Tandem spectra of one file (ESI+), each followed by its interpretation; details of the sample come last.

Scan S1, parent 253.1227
strong (>30%): 167.086 [C13H11+ (loss of C4H6O2)] 207.117 [C16H15+ (loss of CH2O2)] 235.112 [C17H15O+ (loss of H2O)] 253.123 [precursor]
medium (5-30%): 129.070 [C10H9+ (loss of C7H8O2)] 155.086 [C12H11+ (loss of C5H6O2)] 168.094 [C13H12+•] 169.102 [C13H13+ (loss of C4H4O2)] 170.110 [C13H14+•] 179.086 [C14H11+ (loss of C3H6O2)] 181.102 [C14H13+ (loss of C3H4O2)] 193.102 [C15H13+ (loss of C2H4O2)] 217.195 225.128 [C16H17O+ (loss of CO)]
Best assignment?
Ion formula C17H17O2+; adduct and structure open. Retention time: 13.1 min.

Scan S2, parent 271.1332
strong (>30%): 131.086 [C10H11+ (loss of C7H8O3)] 207.117 [C16H15+ (loss of CH2O2 + H2O)] 225.128 [C16H17O+ (loss of CH2O2)] 253.123 [C17H17O2+ (loss of H2O)] 271.133 [precursor]
medium (5-30%): 117.070 [C9H9+ (loss of C8H10O3)] 129.070 [C10H9+ (loss of C7H10O3)] 155.086 [C12H11+ (loss of C5H8O3)] 157.102 [C12H13+ (loss of C5H6O3)] 159.081 [C11H11O+ (loss of C6H8O2)] 160.089 [C11H12O+•] 167.086 [C13H11+ (loss of C4H8O3)] 169.102 [C13H13+ (loss of C4H6O3)] 235.112 [C17H15O+ (loss of 2 H2O)]
What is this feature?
Ion formula C17H19O3+; adduct and structure open. Retention time: 13.1 min.

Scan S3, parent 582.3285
strong (>30%): 70.066 79.055 [C6H7+] 105.070 [C8H9+] 117.070 [C9H9+] 129.070 [C10H9+] 133.102 [C10H13+] 155.086 [C12H11+] 171.117 [C13H15+] 173.097 [C12H13O+] 182.118 [C10H16NO2+] 183.081 [C13H11O+] 199.112 [C14H15O+] 349.217 367.227
Which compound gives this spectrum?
Ion formula C30H48NO10+; adduct and structure open. Retention time: 13.2 min.

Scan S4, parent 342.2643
strong (>30%): 74.061 [C3H8NO+] 102.056 [C4H8NO2+] 120.066 [C4H10NO3+]
medium (5-30%): 56.050 [C3H6N+] 342.264 [precursor]
weak (<5%): 67.055 [C5H7+] 69.071 [C5H9+] 81.071 [C6H9+] 83.086 [C6H11+] 90.056 95.086 [C7H11+] 106.051 109.102 [C8H13+] 324.254 [C19H34NO3+ (loss of H2O)]
Identity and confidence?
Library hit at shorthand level: FA 15:1 amide of threonine | C19H35NO4 | [M+H]+. (N-acyl amide). Retention time: 13.2 min.

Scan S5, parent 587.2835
strong (>30%): 587.284 [precursor]
medium (5-30%): 313.178 [C18H26NaO3+] 407.220 [C24H32NaO4+ (loss of C6H12O6)] 409.236 [C24H34NaO4+ (loss of C6H10O6)] 421.148 [C19H26NaO9+ (loss of C11H18O)]
weak (<5%): 147.042 [C7H8NaO2+] 203.053 [C6H12NaO6+] 213.089 [C12H14NaO2+] 217.120 [C12H18NaO2+] 241.084 [C13H14NaO3+] 243.099 [C13H16NaO3+] 259.095 [C13H16NaO4+] 310.103 425.231
What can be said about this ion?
Likely formula C30H44O10 ([M+Na]+, ion C30H44NaO10+). Retention time: 13.2 min.
Chance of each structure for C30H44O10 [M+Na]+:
- Macrolactin R, CC1CCCC=CC=CC(O)CC(O)CC=CC=CC(OC2OC(CO)C(O)C(O)C2O)CC=CC=CC(=O)O1 (0.44)
- Bamemacrolactin C, CC1CCC(O)C=CC=CCCC(O)CC=CC=CC(OC2OC(CO)C(O)C(O)C2O)CC=CC=CC(=O)O1 (0.05)
- something else (0.51)

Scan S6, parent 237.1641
strong (>30%): 181.102 [C14H13+ (loss of C4H8)] 237.164 [precursor]
medium (5-30%): 155.086 [C12H11+ (loss of C6H10)] 167.086 [C13H11+ (loss of C5H10)] 195.103 195.117 [C15H15+ (loss of C3H6)] 209.133 [C16H17+ (loss of C2H4)] 223.064
weak (<5%): 81.071 [C6H9+ (loss of C12H12)] 129.070 [C10H9+ (loss of C8H12)] 141.070 [C11H9+ (loss of C7H12)] 143.086 [C11H11+ (loss of C7H10)] 157.102 [C12H13+ (loss of C6H8)] 169.102 [C13H13+ (loss of C5H8)]
Identity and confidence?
Ion formula C18H21+; adduct and structure open. Retention time: 13.2 min.

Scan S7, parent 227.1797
strong (>30%): 131.086 [C10H11+ (loss of C7H12)] 227.180 [precursor]
medium (5-30%): 93.071 [C7H9+ (loss of C10H14)] 95.086 [C7H11+ (loss of C10H12)] 117.070 [C9H9+ (loss of C8H14)] 129.070 [C10H9+ (loss of C7H14)] 143.086 [C11H11+ (loss of C6H12)] 145.101 [C11H13+ (loss of C6H10)] 157.102 [C12H13+ (loss of C5H10)] 171.117 [C13H15+ (loss of C4H8)] 185.133 [C14H17+ (loss of C3H6)]
weak (<5%): 81.071 [C6H9+ (loss of C11H14)] 133.102 [C10H13+ (loss of C7H10)] 181.102
Best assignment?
Ion formula C17H23+; adduct and structure open. Retention time: 13.2 min.

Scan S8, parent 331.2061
strong (>30%): 331.206 [precursor]
medium (5-30%): 219.118 [C17H15+ (loss of C7H12O)] 261.128 [C19H17O+ (loss of C5H10)] 303.211 [C23H27+ (loss of CO)] 313.196 [C24H25+ (loss of H2O)]
weak (<5%): 129.070 [C10H9+] 207.118 [C16H15+ (loss of C8H12O)] 233.133 [C18H17+ (loss of C6H10O)] 235.113 [C17H15O+ (loss of C7H12)] 235.149 [C18H19+ (loss of C6H8O)] 247.149 [C19H19+ (loss of C5H8O)] 249.164 [C19H21+ (loss of C5H6O)] 257.133 [C20H17+ (loss of C4H10O)] 275.144 [C20H19O+ (loss of C4H8)]
Which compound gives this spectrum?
Tentative composition C24H27O+. Retention time: 13.2 min.

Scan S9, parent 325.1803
strong (>30%): 81.034 [C5H5O+] 105.071 [C8H9+] 129.070 [C10H9+ (loss of C11H16O3)] 131.086 [C10H11+ (loss of C11H14O3)] 155.086 [C12H11+ (loss of C9H14O3)] 195.117 [C15H15+ (loss of C6H10O3)] 196.125 [C15H16+•] 307.170 [C21H23O2+ (loss of H2O)] 325.181 [precursor]
medium (5-30%): 79.055 [C6H7+] 91.055 [C7H7+] 117.070 [C9H9+] 181.102 [C14H13+ (loss of C7H12O3)] 213.129 [C15H17O+ (loss of C6H8O2)]
Which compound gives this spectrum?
Ion formula C21H25O3+; adduct and structure open. Retention time: 13.2 min.

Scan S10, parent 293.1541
strong (>30%): 207.118 [C16H15+ (loss of C4H6O2)] 247.149 [C19H19+ (loss of CH2O2)] 293.154 [precursor]
medium (5-30%): 129.070 [C10H9+ (loss of C10H12O2)] 155.086 [C12H11+ (loss of C8H10O2)] 167.086 [C13H11+ (loss of C7H10O2)] 169.102 [C13H13+ (loss of C7H8O2)] 181.101 [C14H13+ (loss of C6H8O2)] 182.110 [C14H14+•] 205.102 [C16H13+ (loss of C4H8O2)] 208.125 [C16H16+•] 209.133 [C16H17+ (loss of C4H4O2)] 219.118 [C17H15+ (loss of C3H6O2)] 275.144 [C20H19O+ (loss of H2O)]
What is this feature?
Ion formula C20H21O2+; adduct and structure open. Retention time: 13.2 min.

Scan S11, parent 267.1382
strong (>30%): 221.133 [C17H17+ (loss of CH2O2)] 249.128 [C18H17O+ (loss of H2O)] 267.138 [precursor]
medium (5-30%): 129.070 [C10H9+ (loss of C8H10O2)] 141.070 [C11H9+ (loss of C7H10O2)] 155.086 [C12H11+ (loss of C6H8O2)] 156.094 [C12H12+•] 167.086 [C13H11+ (loss of C5H8O2)] 169.102 [C13H13+ (loss of C5H6O2)] 181.102 [C14H13+ (loss of C4H6O2)] 182.109 [C14H14+•] 183.117 [C14H15+ (loss of C4H4O2)] 193.102 [C15H13+ (loss of C3H6O2)] 207.117 [C16H15+ (loss of C2H4O2)]
Annotation?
Ion formula C18H19O2+; adduct and structure open. Retention time: 13.2 min.

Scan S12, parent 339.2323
strong (>30%): 321.222 [C23H29O+ (loss of H2O)] 339.233 [precursor]
medium (5-30%): 81.071 [C6H9+] 95.086 [C7H11+] 105.070 [C8H9+] 119.086 [C9H11+] 129.070 [C10H9+] 131.086 [C10H11+] 145.102 [C11H13+ (loss of C12H18O2)] 169.102 [C13H13+ (loss of C10H18O2)] 171.118 [C13H15+ (loss of C10H16O2)] 183.117 [C14H15+ (loss of C9H16O2)] 195.118 [C15H15+ (loss of C8H16O2)] 197.133 [C15H17+ (loss of C8H14O2)]
What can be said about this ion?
Ion formula C23H31O2+; adduct and structure open. Retention time: 13.3 min.

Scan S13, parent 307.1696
strong (>30%): 155.086 [C12H11+ (loss of C9H12O2)] 196.125 [C15H16+•] 307.170 [precursor]
medium (5-30%): 105.071 [C8H9+] 129.070 [C10H9+ (loss of C11H14O2)] 157.102 [C12H13+ (loss of C9H10O2)] 167.086 [C13H11+ (loss of C8H12O2)] 169.102 [C13H13+ (loss of C8H10O2)] 181.102 [C14H13+ (loss of C7H10O2)] 195.117 [C15H15+ (loss of C6H8O2)] 207.117 [C16H15+ (loss of C5H8O2)] 221.133 [C17H17+ (loss of C4H6O2)] 261.165 [C20H21+ (loss of CH2O2)] 289.159 [C21H21O+ (loss of H2O)]
Identity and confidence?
Ion formula C21H23O2+; adduct and structure open. Retention time: 13.3 min.

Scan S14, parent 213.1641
strong (>30%): 213.164 [precursor]
medium (5-30%): 95.086 [C7H11+ (loss of C9H10)] 117.070 [C9H9+ (loss of C7H12)] 129.070 [C10H9+ (loss of C6H12)] 131.086 [C10H11+ (loss of C6H10)] 143.086 [C11H11+ (loss of C5H10)] 145.101 [C11H13+ (loss of C5H8)] 157.102 [C12H13+ (loss of C4H8)] 167.086 171.117 [C13H15+ (loss of C3H6)] 185.071 185.133 [C14H17+ (loss of C2H4)]
weak (<5%): 55.055 [C4H7+ (loss of C12H14)] 97.102 [C7H13+ (loss of C9H8)]
What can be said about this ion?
Ion formula C16H21+; adduct and structure open. Retention time: 13.3 min.

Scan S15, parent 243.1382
strong (>30%): 131.086 [C10H11+ (loss of C6H8O2)] 157.102 [C12H13+ (loss of C4H6O2)] 197.133 [C15H17+ (loss of CH2O2)] 225.128 [C16H17O+ (loss of H2O)] 243.139 [precursor]
medium (5-30%): 81.071 [C6H9+ (loss of C10H10O2)] 117.070 [C9H9+ (loss of C7H10O2)] 129.070 [C10H9+ (loss of C6H10O2)] 132.094 [C10H12+•] 155.086 [C12H11+ (loss of C4H8O2)] 169.102 [C13H13+ (loss of C3H6O2)] 183.117 [C14H15+ (loss of C2H4O2)] 197.013 207.118 [C16H15+ (loss of 2 H2O)]
What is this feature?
Ion formula C16H19O2+; adduct and structure open. Retention time: 13.3 min.

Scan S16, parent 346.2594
strong (>30%): 102.056 [C4H8NO2+] 120.066 [C4H10NO3+]
medium (5-30%): 56.050 [C3H6N+] 74.061 [C3H8NO+] 215.144 [C15H19O+ (loss of C3H17NO4)] 328.249 [C18H34NO4+ (loss of H2O)]
weak (<5%): 157.102 282.244 310.238 [C18H32NO3+ (loss of 2 H2O)]
What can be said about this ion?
Likely formula C18H35NO5 ([M+H]+, ion C18H36NO5+). Likely class: Carboxylic acids and derivatives. Retention time: 13.3 min.

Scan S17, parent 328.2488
strong (>30%): 74.061 [C3H8NO+] 102.056 [C4H8NO2+] 120.066 [C4H10NO3+]
medium (5-30%): 56.050 [C3H6N+]
weak (<5%): 67.055 69.071 83.086 95.086 106.050 109.102 121.102 310.238 [C18H32NO3+ (loss of H2O)] 328.249 [precursor]
Identity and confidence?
Likely formula C18H33NO4 ([M+H]+, ion C18H34NO4+). Likely class: Carboxylic acids and derivatives. Retention time: 13.3 min.

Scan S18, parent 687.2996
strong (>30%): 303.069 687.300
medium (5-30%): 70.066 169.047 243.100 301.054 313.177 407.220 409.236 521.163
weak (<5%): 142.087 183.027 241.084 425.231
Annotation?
No annotation. Retention time: 13.4 min.

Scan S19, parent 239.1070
strong (>30%): 154.078 [C12H10+•] 193.102 [C15H13+ (loss of CH2O2)] 221.097 [C16H13O+ (loss of H2O)] 239.107 [precursor]
medium (5-30%): 153.070 [C12H9+ (loss of C4H6O2)] 155.086 [C12H11+ (loss of C4H4O2)] 165.070 [C13H9+ (loss of C3H6O2)] 167.086 [C13H11+ (loss of C3H4O2)] 178.078 [C14H10+•] 179.086 [C14H11+ (loss of C2H4O2)] 203.086 [C16H11+ (loss of 2 H2O)] 206.073 211.112 [C15H15O+ (loss of CO)]
weak (<5%): 55.019 [C3H3O+ (loss of C13H12O)]
What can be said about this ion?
Ion formula C16H15O2+; adduct and structure open. Retention time: 13.4 min.

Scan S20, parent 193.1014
strong (>30%): 193.102 [precursor]
medium (5-30%): 165.070 [C13H9+ (loss of C2H4)] 178.078 [C14H10+•]
weak (<5%): 81.071 95.086 107.050 109.102 119.020 133.102 135.081 135.118 147.081 175.112 175.148
What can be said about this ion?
Ion formula C15H13+; adduct and structure open. Retention time: 13.5 min.

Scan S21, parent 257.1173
strong (>30%): 154.078 [C12H10+•] 193.102 [C15H13+ (loss of CH2O2 + H2O)] 221.097 [C16H13O+ (loss of 2 H2O)] 239.107 [C16H15O2+ (loss of H2O)]
medium (5-30%): 153.070 [C12H9+ (loss of C4H8O3)] 155.086 [C12H11+ (loss of C4H6O3)] 165.071 [C13H9+ (loss of C3H8O3)] 167.086 [C13H11+ (loss of C3H6O3)] 171.081 [C12H11O+ (loss of C4H6O2)] 178.078 [C14H10+•] 179.086 [C14H11+ (loss of C2H6O3)] 203.086 [C16H11+ (loss of 3 H2O)] 211.112 [C15H15O+ (loss of CH2O2)] 257.118 [precursor]
Which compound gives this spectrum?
Ion formula C16H17O3+; adduct and structure open. Retention time: 13.5 min.

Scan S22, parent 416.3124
strong (>30%): 115.087 [C5H11N2O+] 159.077 [C6H11N2O3+] 381.276 [C21H37N2O4+ (loss of H2O + NH3)]
medium (5-30%): 70.066 [C4H8N+] 83.086 [C6H11+] 109.102 [C8H13+] 113.071 [C5H9N2O+] 114.056 [C5H8NO2+] 119.086 120.089 223.206 [C15H27O+ (loss of C6H15N3O4)] 337.285 355.296 [C20H39N2O3+ (loss of CH3NO2)] 363.265
What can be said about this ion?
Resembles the [M+H]+ spectrum of 3-hydroxyhexadecanoyl citrulline (CCCCCCCCCCCCCC(O)CC(=O)NC(CCCNC(N)=O)C(=O)O, m/z 430.3275); the precursor differs by -CH2. So [M+H]+ of C21H41N3O5. Reads as one CH2 fewer (demethylated form or lower homolog). Treat the relationship as a lead only. Retention time: 13.5 min.

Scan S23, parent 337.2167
strong (>30%): 337.217 [precursor]
medium (5-30%): 81.071 [C6H9+] 93.070 [C7H9+] 105.070 [C8H9+] 129.070 [C10H9+] 131.086 [C10H11+] 143.086 [C11H11+ (loss of C12H18O2)] 155.086 [C12H11+ (loss of C11H18O2)] 159.117 [C12H15+ (loss of C11H14O2)] 169.102 [C13H13+ (loss of C10H16O2)] 183.117 [C14H15+ (loss of C9H14O2)] 185.133 [C14H17+ (loss of C9H12O2)] 197.133 [C15H17+ (loss of C8H12O2)] 226.172 [C17H22+•]
Annotation?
Tentative composition C23H29O2+. Retention time: 13.5 min.

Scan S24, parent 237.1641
strong (>30%): 181.102 [C14H13+ (loss of C4H8)] 237.164 [precursor]
medium (5-30%): 155.086 [C12H11+ (loss of C6H10)] 167.086 [C13H11+ (loss of C5H10)] 195.117 [C15H15+ (loss of C3H6)] 223.064
weak (<5%): 57.071 [C4H9+ (loss of C14H12)] 73.048 83.086 [C6H11+ (loss of C12H10)] 107.053 109.102 [C8H13+ (loss of C10H8)] 131.085 [C10H11+ (loss of C8H10)] 169.102 [C13H13+ (loss of C5H8)] 177.091
What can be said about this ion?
Ion formula C18H21+; adduct and structure open. Retention time: 13.5 min.

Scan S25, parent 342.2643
strong (>30%): 106.050 [C3H8NO3+]
medium (5-30%): 60.045 [C2H6NO+] 88.040 [C3H6NO2+]
weak (<5%): 55.055 69.071 81.071 83.086 90.056 95.086 97.102 237.222 324.253 342.264 [precursor]
Which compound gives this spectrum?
Ion formula C19H36NO4+; adduct and structure open. Likely class: Carboxylic acids and derivatives. Retention time: 13.5 min.

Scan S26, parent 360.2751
strong (>30%): 106.050 [C3H8NO3+]
medium (5-30%): 60.045 [C2H6NO+] 88.040 [C3H6NO2+] 342.265 [C19H36NO4+ (loss of H2O)]
weak (<5%): 70.066 81.071 83.086 95.086 324.254
Identity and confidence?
Likely formula C19H37NO5 ([M+H]+, ion C19H38NO5+). Likely class: Carboxylic acids and derivatives. Retention time: 13.6 min.

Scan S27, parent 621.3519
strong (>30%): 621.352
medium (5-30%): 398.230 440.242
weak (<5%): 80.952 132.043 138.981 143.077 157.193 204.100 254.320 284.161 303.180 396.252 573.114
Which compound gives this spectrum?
No confident match or formula. Retention time: 13.6 min.

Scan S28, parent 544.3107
strong (>30%): 544.310 [precursor]
medium (5-30%): 70.066 [C4H8N+] 364.246 382.258 [C19H37NNaO5+ (loss of C6H10O5)] 439.268 [C22H40NaO7+ (loss of C3H7NO3)] 482.310 [C24H45NNaO7+ (loss of CH2O3)] 525.748 526.299 [C25H45NNaO9+ (loss of H2O)]
weak (<5%): 128.032 [C3H7NNaO3+] 135.984 377.092 457.278 [C22H42NaO8+ (loss of C3H5NO2)] 461.460 517.237
Annotation?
Likely formula C25H47NO10 ([M+Na]+, ion C25H47NNaO10+). Likely class: Fatty Acyls. Retention time: 13.6 min.
Chance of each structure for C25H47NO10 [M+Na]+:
- O=C(CCCCCCCCCCCCCCCOC1OC(CO)C(O)C(O)C1O)NC(CO)C(=O)O (in silico) (0.11)
- something else (0.89)

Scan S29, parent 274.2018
strong (>30%): 74.061 [C3H8NO+] 102.056 [C4H8NO2+ (loss of C10H20O2)] 120.066 [C4H10NO3+ (loss of C10H18O)]
medium (5-30%): 56.050 [C3H6N+] 57.071 [C4H9+] 71.086 [C5H11+] 85.102 [C6H13+ (loss of C8H15NO4)] 155.144 [C10H19O+ (loss of C4H9NO3)]
weak (<5%): 81.071 [C6H9+ (loss of C8H19NO4)] 88.076 95.086 [C7H11+ (loss of C7H17NO4)] 106.087 256.264
Which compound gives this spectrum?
Likely formula C14H27NO4 ([M+H]+, ion C14H28NO4+). Likely class: Carboxylic acids and derivatives. Retention time: 13.6 min.
Chance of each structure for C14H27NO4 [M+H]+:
- Thr-C10:0, CCCCCCCCCC(=O)NC(C(=O)O)C(C)O (in silico) (0.11)
- something else (0.89)

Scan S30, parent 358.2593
strong (>30%): 74.061 [C3H8NO+] 102.055 [C4H8NO2+] 120.066 [C4H10NO3+] 340.249 [C19H34NO4+ (loss of H2O)]
medium (5-30%): 56.050 [C3H6N+] 69.071 [C5H9+] 83.086 [C6H11+] 97.102 [C7H13+] 106.050 227.144 294.243 322.238 358.260 [precursor]
weak (<5%): 95.086 [C7H11+]
Best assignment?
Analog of 3-hydroxytetradecanoyl threonine (CCCCCCCCCCCC(O)CC(=O)NC(C(=O)O)C(C)O); mass difference +12.0000, +C. Formula C19H35NO5, [M+H]+. The link is tentative. Retention time: 13.6 min.

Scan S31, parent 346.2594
strong (>30%): 106.051 [C3H8NO3+]
medium (5-30%): 60.045 [C2H6NO+] 88.040 [C3H6NO2+] 328.249 [C18H34NO4+ (loss of H2O)]
weak (<5%): 69.071 [C5H9+] 109.102 [C8H13+] 310.238
What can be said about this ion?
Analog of 3-hydroxyhexadecanoyl serine (CCCCCCCCCCCCCC(O)CC(=O)NC(CO)C(=O)O); mass difference -14.0157, -CH2. That gives C18H35NO5 ([M+H]+). Likely change: one CH2 fewer (demethylated form or lower homolog). Retention time: 13.7 min.

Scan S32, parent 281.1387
strong (>30%): 69.034 [C4H5O+] 107.086 [C8H11+ (loss of C7H10O5)] 135.081 [C9H11O+ (loss of C6H10O4)]
medium (5-30%): 57.034 [C3H5O+] 61.029 [C2H5O2+] 83.050 [C5H7O+ (loss of C10H14O4)] 85.029 [C4H5O2+ (loss of C11H16O3)] 91.040 [C3H7O3+ (loss of C12H14O2)] 111.045 [C6H7O2+ (loss of C9H14O3)] 119.086 [C9H11+ (loss of C6H10O5)] 129.055 [C6H9O3+ (loss of C9H12O2)] 147.066 [C6H11O4+ (loss of C9H10O)]
weak (<5%): 81.034 [C5H5O+] 99.045
Best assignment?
Ion formula C15H21O5+; adduct and structure open. Retention time: 13.7 min.
Chance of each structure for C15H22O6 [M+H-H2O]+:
- Cc1ccc(C2OC(CO)C(O)C(C(O)CO)O2)cc1C (0.27)
- Cc1ccc(C2OCC(O)C(C(O)C(O)CO)O2)cc1C (0.09)
- Cc1ccc(C2OCC(O)C(C(O)C(O)CO)O2)c(C)c1 (0.07)
- something else (0.57)

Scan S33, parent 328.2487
strong (>30%): 106.050 [C3H8NO3+]
medium (5-30%): 60.045 [C2H6NO+] 88.040 [C3H6NO2+] 328.249 [precursor]
weak (<5%): 69.071 81.071 83.086 95.086 109.102 123.117 135.117 310.238
Which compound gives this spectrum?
Likely formula C18H33NO4 ([M+H]+, ion C18H34NO4+). Likely class: Carboxylic acids and derivatives. Retention time: 13.7 min.

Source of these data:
Source: Bacillus amyloliquefaciens
MS platform: Q Exactive
Preparation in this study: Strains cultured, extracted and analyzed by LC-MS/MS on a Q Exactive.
This injection: strain: GZYCT-4
Data set: Tiny Earth JGI strains Batch 1
